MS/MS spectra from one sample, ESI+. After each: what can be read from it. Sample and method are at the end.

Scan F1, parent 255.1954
strong (>30%): 237.1840 [C15H25O2+ (H2O lost)] 219.1740 [C15H23O+ (2 H2O lost)] 191.1788 [C14H23+ (CH2O2 + H2O lost)]
medium (5-30%): 237.1638 227.1063 213.1272 209.1160 201.1632 [C15H21+ (3 H2O lost)] 179.1427 [C12H19O+ (C3H8O2 lost)] 177.1634 [C13H21+ (C2H6O3 lost)] 177.1263 [C12H17O+ (C3H10O2 lost)] 175.1477 [C13H19+ (C2H8O3 lost)] 161.1320 [C12H17+ (C3H10O3 lost)] 151.1113 [C10H15O+] 147.1162 137.0956 [C9H13O+] 135.1165 [C10H15+] 121.1009 [C9H13+] 113.0595 [C6H9O2+] 109.1007 [C8H13+] 107.0850 [C8H11+] 85.0644 [C5H9O+]
Which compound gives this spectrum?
The ion is C15H27O3+. Observed at 8.0 min.

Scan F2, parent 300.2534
strong (>30%): 282.1502 255.1949 [C15H27O3+ (C2H7N lost)] 237.1843 [C15H25O2+ (C2H9NO lost)] 191.1784 [C14H23+]
medium (5-30%): 282.1888 272.1364 254.1577 242.1845 219.1732 [C15H23O+ (C2H11NO2 lost)] 204.1707 185.1266 185.0934 144.0582 124.1171 109.1005 [C8H13+] 78.9017
Best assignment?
The ion is C17H34NO3+. Observed at 8.1 min.

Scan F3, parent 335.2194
strong (>30%): 335.2178 [C18H32NaO4+ (precursor)] 317.2077 [C18H30NaO3+ (H2O lost)]
medium (5-30%): 273.2180 [C17H30NaO+ (CH2O3 lost)] 247.2023 [C15H28NaO+ (C3H4O3 lost)]
weak (<5%): 317.1772 303.1576 299.1621 289.2135 [C17H30NaO2+ (CH2O2 lost)] 289.1790 285.1833 275.1623 257.1532 243.1359 233.1526 [C15H21O2+] 219.1367 190.1349 161.1311 151.0747 [C9H11O2+] 149.0954 135.1165 121.1003 111.0043 [C3H4NaO3+]
Identity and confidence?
Likely formula C18H32O4 ([M+Na]+, ion C18H32NaO4+). Observed at 8.5 min.

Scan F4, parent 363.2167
strong (>30%): 363.2144 [C21H31O5+ (precursor)]
medium (5-30%): 345.2053 [C21H29O4+ (H2O lost)] 331.1881 [C20H27O4+ (CH4O lost)] 271.1685 [C18H23O2+ (C3H8O3 lost)] 129.0541 [C6H9O3+]
weak (<5%): 313.1755 307.1539 303.1944 [C19H27O3+ (C2H4O2 lost)] 303.1594 289.1792 [C18H25O3+ (C3H6O2 lost)] 289.1411 285.1843 [C19H25O2+ (C2H6O3 lost)] 285.1481 [C18H21O3+ (C3H10O2 lost)] 275.1269 [C16H19O4+ (C5H12O lost)] 221.0792 [C12H13O4+] 215.1063 [C14H15O2+] 187.1114 [C13H15O+] 159.1163 [C12H15+] 135.0802 [C9H11O+] 133.1009 [C10H13+] 123.0801 [C8H11O+] 109.0648 [C7H9O+]
Annotation?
The ion is C21H31O5+. Observed at 8.5 min.

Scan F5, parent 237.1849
strong (>30%): 237.1835 [C15H25O2+ (precursor)] 219.1737 [C15H23O+ (H2O lost)]
medium (5-30%): 219.1386 201.1632 [C15H21+ (2 H2O lost)] 179.1425 [C12H19O+ (C3H6O lost)] 177.1633 [C13H21+ (C2H4O2 lost)] 177.1269 [C12H17O+ (C3H8O lost)] 175.1476 [C13H19+ (C2H6O2 lost)] 161.1320 [C12H17+ (C3H8O2 lost)] 159.1163 [C12H15+ (C3H10O2 lost)] 151.1113 [C10H15O+ (C5H10O lost)] 137.0956 [C9H13O+] 135.1164 [C10H15+] 121.1007 [C9H13+] 111.0800 [C7H11O+] 109.1008 [C8H13+] 107.0851 [C8H11+] 95.0851 [C7H11+]
weak (<5%): 163.1475 [C12H19+ (C3H6O2 lost)] 163.1110 [C11H15O+ (C4H10O lost)] 133.1007 [C10H13+] 113.0228
What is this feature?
The ion is C15H25O2+. Likely class: Prenol lipids. Observed at 8.1 min.

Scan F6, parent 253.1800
strong (>30%): 235.1686 [C15H23O2+ (H2O lost)] 217.1581 [C15H21O+ (2 H2O lost)] 193.1582 [C13H21O+ (C2H4O2 lost)]
medium (5-30%): 253.1806 [C15H25O3+ (precursor)] 199.1478 189.1631 177.1269 [C12H17O+ (C3H8O2 lost)] 175.1477 [C13H19+ (C2H6O3 lost)] 175.1115 [C12H15O+ (C3H10O2 lost)] 173.1317 [C13H17+ (C2H8O3 lost)] 159.1163 [C12H15+ (C3H10O3 lost)] 151.1110 [C10H15O+] 149.1322 [C11H17+] 137.0956 [C9H13O+] 135.0800 [C9H11O+] 125.0957 [C8H13O+] 121.1007 [C9H13+] 113.0593 111.0801 [C7H11O+] 111.0437 [C6H7O2+] 109.1008 [C8H13+] 107.0851 [C8H11+]
What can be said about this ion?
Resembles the [M+H-H2O]+ spectrum of 5-hydroxyculmorin (CC1(C)C(O)CCC2(C)C3C(O)CC2(C)C(O)C31, m/z 237.1849); the precursor differs by +O. That gives C15H25O3+. Suggests an extra oxygen (hydroxylated or oxidized form). Treat the relationship as a lead only. Observed at 7.8 min.

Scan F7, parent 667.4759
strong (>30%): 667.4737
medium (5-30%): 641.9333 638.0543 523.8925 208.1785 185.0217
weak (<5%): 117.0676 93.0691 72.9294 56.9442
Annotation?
Unassigned. Observed at 7.7 min.

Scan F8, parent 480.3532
strong (>30%): 318.2992 [C18H40NO3+]
medium (5-30%): 480.3517 [C24H50NO8+ (precursor)] 360.3101 [C20H42NO4+] 300.2887 [C18H38NO2+] 282.2781 [C18H36NO+] 224.1127 [C8H18NO6+] 60.0441 [C2H6NO+]
weak (<5%): 462.3395 444.3280 426.3176 389.2386 342.2972 324.2883 270.2778 241.1789 225.0917 206.1014 [C8H16NO5+] 182.8351 145.0486 121.1005 102.0543 85.0281
What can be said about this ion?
The ion is C24H50NO8+. Observed at 8.0 min.

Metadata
Source given for the study: environmental samples
Acquired on: LTQ Orbitrap Elite
Preparation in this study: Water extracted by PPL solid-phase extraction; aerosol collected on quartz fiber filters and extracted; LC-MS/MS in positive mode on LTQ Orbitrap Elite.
Run details: setting: pier ocean water; material: seawater or river water; extract: PPL solid-phase extraction; method: LC-MS/MS positive mode, LTQ Orbitrap Elite; site: Imperial Beach; latitude and longitude as deposited: 32.58 N, 117.14 W
Title: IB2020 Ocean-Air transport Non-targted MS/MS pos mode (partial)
